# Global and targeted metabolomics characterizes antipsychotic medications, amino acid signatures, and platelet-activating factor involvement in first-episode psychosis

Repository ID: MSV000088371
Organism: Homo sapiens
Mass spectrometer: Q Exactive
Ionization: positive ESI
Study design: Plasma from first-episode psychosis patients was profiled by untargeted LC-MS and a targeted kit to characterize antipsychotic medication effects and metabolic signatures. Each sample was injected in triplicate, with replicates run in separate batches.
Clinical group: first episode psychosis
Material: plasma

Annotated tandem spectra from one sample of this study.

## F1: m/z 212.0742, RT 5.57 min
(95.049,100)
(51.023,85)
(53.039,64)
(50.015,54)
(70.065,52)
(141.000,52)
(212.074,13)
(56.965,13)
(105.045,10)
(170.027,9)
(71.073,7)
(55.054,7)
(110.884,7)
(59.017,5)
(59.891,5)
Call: Fragment formulas: 95.049 C6H7O+, 70.065 C4H8N+, 53.039 C4H5+, 51.023 C4H3+. Ion formula probably C10H14NO2S+. Estimated probability 0.54.
Structure candidates for C10H13NO2S [M+H]+, most likely first: 1-(benzenesulfonyl)pyrrolidine, O=S(=O)(c1ccccc1)N1CCCC1, p=0.44 | other, p=0.56

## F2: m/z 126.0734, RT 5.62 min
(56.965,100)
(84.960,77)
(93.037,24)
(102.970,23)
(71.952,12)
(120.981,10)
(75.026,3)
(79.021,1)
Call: No confident match or formula.

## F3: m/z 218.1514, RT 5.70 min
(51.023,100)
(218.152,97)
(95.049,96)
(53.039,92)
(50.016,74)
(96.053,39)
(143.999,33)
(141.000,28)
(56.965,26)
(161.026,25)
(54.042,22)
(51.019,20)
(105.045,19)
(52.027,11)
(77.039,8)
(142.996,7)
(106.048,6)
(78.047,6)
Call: The ion is C12H21NNaO+. This ion alone may not settle the call. Estimated probability 0.97.

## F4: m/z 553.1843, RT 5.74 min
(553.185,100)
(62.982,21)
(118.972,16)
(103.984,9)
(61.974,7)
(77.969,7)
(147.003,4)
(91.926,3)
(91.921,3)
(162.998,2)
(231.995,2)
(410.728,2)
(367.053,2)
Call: No confident match or formula.

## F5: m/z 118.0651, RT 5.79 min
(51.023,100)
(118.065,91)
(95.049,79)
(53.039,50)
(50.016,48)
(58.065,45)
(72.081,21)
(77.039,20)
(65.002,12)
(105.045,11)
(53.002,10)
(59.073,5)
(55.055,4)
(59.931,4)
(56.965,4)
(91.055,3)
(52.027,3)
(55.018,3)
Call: Fragments: 77.039 C6H5+, 53.039 C4H5+, 51.023 C4H3+. The ion is C8H8N+. Estimated probability 0.99.

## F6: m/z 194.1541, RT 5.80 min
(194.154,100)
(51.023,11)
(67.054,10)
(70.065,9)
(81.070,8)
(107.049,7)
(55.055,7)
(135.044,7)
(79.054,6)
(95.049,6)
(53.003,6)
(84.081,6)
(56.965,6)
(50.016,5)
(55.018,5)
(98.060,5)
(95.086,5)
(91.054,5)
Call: Peaks explained: 67.054 C5H7+, 51.023 C4H3+. The ion is C12H20NO+. Estimated probability 0.98.
Structure candidates for C12H19NO [M+H]+, most likely first: 1-azatricyclo[7.3.1.05,13]tridecan-2-one, O=C1CCC2CCCC3CCCN1C32, p=0.19 | other, p=0.81

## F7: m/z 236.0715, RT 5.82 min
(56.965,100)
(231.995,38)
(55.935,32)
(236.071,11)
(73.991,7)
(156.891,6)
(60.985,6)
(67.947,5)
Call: Unknown.

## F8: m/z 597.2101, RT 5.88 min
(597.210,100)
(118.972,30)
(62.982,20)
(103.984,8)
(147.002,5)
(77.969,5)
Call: No confident match or formula.

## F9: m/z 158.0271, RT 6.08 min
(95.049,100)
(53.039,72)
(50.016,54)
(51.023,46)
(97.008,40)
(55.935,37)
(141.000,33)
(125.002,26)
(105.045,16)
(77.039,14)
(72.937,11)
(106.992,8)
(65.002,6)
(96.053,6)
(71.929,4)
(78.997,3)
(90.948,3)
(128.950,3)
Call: Marker ions: 77.039 phenyl. Tentative: Benzenesulfonamide (C6H7NO2S, [M+H]+), c1cccc(S(N)(=O)=O)c1, or a close isomer.

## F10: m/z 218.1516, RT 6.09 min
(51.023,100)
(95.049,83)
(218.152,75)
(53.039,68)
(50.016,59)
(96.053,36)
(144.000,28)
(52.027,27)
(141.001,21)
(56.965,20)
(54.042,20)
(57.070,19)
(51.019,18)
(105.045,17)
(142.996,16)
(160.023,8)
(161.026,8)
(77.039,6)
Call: The ion is C12H21NNaO+. This ion alone may not settle the call. Estimated probability 0.96.

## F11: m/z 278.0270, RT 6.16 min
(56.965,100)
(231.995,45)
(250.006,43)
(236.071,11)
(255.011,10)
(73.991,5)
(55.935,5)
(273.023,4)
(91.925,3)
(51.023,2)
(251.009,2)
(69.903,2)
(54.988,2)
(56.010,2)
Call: Unknown.

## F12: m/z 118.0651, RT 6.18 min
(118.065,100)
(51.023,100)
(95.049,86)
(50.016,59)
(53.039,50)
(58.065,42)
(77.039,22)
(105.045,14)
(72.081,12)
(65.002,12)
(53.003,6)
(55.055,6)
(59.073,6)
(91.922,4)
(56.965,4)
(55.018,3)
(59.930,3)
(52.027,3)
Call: Peaks explained: 53.039 C4H5+, 51.023 C4H3+. The ion is C8H8N+. Estimated probability 0.99.

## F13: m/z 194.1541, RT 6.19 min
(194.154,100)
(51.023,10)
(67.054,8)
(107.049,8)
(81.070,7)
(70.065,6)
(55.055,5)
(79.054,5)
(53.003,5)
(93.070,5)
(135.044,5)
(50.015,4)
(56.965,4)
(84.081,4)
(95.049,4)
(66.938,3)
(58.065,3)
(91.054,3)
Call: Peaks explained: 107.049 C7H7O+, 81.070 C6H9+, 67.054 C5H7+, 51.023 C4H3+. Ion formula probably C12H20NO+. Estimated probability 0.75.

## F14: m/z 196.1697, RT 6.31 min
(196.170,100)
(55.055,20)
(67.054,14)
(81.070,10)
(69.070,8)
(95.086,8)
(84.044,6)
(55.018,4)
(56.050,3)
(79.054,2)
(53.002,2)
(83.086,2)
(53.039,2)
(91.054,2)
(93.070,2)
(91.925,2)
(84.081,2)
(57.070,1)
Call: Fragment formulas: 81.070 C6H9+, 67.054 C5H7+, 55.055 C4H7+. C12H22NO+; most likely C12H21NO as [M+H]+. No structure assigned. Estimated probability 0.75.
Structure candidates for C12H21NO [M+H]+, most likely first: 5-[(E)-oct-1-enyl]pyrrolidin-2-one, CCCCCCC=CC1CCC(=O)N1, p=0.16 | other, p=0.84

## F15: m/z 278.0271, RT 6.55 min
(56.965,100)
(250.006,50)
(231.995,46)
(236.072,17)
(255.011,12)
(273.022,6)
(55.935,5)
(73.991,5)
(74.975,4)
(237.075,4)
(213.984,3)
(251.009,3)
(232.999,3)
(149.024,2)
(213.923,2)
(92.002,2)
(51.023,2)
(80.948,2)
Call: No confident match or formula.

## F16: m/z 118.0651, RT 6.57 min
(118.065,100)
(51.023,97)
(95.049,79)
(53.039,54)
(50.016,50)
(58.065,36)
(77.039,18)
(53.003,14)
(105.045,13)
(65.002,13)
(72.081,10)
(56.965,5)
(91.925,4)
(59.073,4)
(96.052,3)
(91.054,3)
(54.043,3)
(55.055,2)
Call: Fragment formulas: 77.039 C6H5+, 53.039 C4H5+, 51.023 C4H3+. The ion is C8H8N+. Estimated probability 0.99.

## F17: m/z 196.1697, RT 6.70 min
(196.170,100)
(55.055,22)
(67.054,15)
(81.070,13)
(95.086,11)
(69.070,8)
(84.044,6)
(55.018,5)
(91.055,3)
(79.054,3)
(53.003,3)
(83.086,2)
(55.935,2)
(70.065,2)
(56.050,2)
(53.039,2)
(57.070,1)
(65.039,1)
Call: Main product ions: 95.086 C7H11+, 81.070 C6H9+, 67.054 C5H7+, 55.055 C4H7+. C12H22NO+; most likely C12H21NO as [M+H]+. No structure assigned. Estimated probability 0.75.
Structure candidates for C12H21NO [M+H]+, most likely first: 5-[(E)-oct-1-enyl]pyrrolidin-2-one, CCCCCCC=CC1CCC(=O)N1, p=0.16 | other, p=0.84

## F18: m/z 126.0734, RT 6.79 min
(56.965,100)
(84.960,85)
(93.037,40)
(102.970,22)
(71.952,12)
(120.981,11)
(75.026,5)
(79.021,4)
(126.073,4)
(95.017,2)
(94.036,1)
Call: No annotation.

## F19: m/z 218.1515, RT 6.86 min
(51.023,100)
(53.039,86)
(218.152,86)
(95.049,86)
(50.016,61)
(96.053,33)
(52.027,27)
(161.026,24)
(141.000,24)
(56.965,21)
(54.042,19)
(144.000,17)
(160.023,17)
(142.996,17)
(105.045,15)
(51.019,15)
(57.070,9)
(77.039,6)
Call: The ion is C12H21NNaO+. This ion alone may not settle the call. Estimated probability 0.97.

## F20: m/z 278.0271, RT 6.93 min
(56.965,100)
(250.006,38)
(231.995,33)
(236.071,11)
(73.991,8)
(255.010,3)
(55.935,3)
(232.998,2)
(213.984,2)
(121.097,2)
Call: Not annotated.

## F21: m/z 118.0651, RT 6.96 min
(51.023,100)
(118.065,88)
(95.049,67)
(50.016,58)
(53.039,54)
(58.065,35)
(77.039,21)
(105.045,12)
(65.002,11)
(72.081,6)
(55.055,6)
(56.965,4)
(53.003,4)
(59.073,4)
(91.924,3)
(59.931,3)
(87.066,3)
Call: Fragment formulas: 77.039 C6H5+, 53.039 C4H5+, 51.023 C4H3+. The ion is C8H8N+. Estimated probability 0.99.

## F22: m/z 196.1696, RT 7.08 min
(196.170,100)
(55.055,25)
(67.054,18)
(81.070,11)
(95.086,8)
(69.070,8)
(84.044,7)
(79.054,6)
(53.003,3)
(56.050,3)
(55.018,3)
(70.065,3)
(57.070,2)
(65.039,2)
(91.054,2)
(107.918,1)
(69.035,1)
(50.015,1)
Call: Fragment formulas: 95.086 C7H11+, 81.070 C6H9+, 67.054 C5H7+, 55.055 C4H7+. C12H22NO+; most likely C12H21NO as [M+H]+. No structure assigned. Estimated probability 0.74.
Structure candidates for C12H21NO [M+H]+, most likely first: 5-[(E)-oct-1-enyl]pyrrolidin-2-one, CCCCCCC=CC1CCC(=O)N1, p=0.16 | other, p=0.84

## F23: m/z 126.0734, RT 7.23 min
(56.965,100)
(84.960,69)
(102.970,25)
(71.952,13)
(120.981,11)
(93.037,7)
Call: Unassigned.

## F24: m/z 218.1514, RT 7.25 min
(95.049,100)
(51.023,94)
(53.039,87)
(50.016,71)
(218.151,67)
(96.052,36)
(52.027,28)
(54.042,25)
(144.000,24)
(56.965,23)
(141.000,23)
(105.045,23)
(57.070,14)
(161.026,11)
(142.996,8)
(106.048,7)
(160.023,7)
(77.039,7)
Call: The ion is C12H21NNaO+. This ion alone may not settle the call. Estimated probability 0.98.

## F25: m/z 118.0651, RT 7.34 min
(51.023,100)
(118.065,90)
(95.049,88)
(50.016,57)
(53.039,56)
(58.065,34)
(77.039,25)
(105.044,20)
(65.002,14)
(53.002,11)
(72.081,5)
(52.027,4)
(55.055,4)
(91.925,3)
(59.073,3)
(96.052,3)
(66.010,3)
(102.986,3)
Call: Fragment formulas: 53.039 C4H5+, 51.023 C4H3+. The ion is C8H8N+. Estimated probability 0.99.

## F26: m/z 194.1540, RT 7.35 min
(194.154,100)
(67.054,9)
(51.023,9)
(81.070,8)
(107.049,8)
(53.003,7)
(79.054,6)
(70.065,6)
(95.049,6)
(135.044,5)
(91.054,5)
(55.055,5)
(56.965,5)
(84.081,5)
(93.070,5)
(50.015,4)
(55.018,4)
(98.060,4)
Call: Fragment formulas: 67.054 C5H7+, 51.023 C4H3+. Ion formula probably C12H20NO+. Estimated probability 0.75.

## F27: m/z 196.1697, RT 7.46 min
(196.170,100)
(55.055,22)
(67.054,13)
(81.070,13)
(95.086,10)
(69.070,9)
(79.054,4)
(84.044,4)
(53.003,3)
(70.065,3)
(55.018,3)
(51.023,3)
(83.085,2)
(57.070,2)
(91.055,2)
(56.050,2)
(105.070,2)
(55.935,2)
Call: Assigned ions: 95.086 C7H11+, 81.070 C6H9+, 79.054 C6H7+, 69.070 C5H9+, 67.054 C5H7+, 55.055 C4H7+. C12H22NO+; most likely C12H21NO as [M+H]+. No structure assigned. Estimated probability 0.74.
Structure candidates for C12H21NO [M+H]+, most likely first: 5-[(E)-oct-1-enyl]pyrrolidin-2-one, CCCCCCC=CC1CCC(=O)N1, p=0.16 | other, p=0.84

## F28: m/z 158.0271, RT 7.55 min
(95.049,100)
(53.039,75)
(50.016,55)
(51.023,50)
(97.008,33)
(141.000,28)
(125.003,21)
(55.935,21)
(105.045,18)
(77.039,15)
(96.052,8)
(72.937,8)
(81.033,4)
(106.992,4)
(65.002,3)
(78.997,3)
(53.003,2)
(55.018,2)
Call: Assigned ions: 95.049 C6H7O+, 53.039 C4H5+, 51.023 C4H3+. [M+H]+ of C6H7NO2S. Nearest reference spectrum Benzenesulfonamide, c1(S(N)(=O)=O)ccccc1; the fit is partial, so an isomer is as likely.

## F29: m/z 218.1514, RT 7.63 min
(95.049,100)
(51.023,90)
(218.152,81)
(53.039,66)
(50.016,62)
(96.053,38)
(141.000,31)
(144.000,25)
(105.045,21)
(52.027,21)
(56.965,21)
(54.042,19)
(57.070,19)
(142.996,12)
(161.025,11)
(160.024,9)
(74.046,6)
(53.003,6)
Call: The ion is C12H21NNaO+. This ion alone may not settle the call. Estimated probability 0.97.
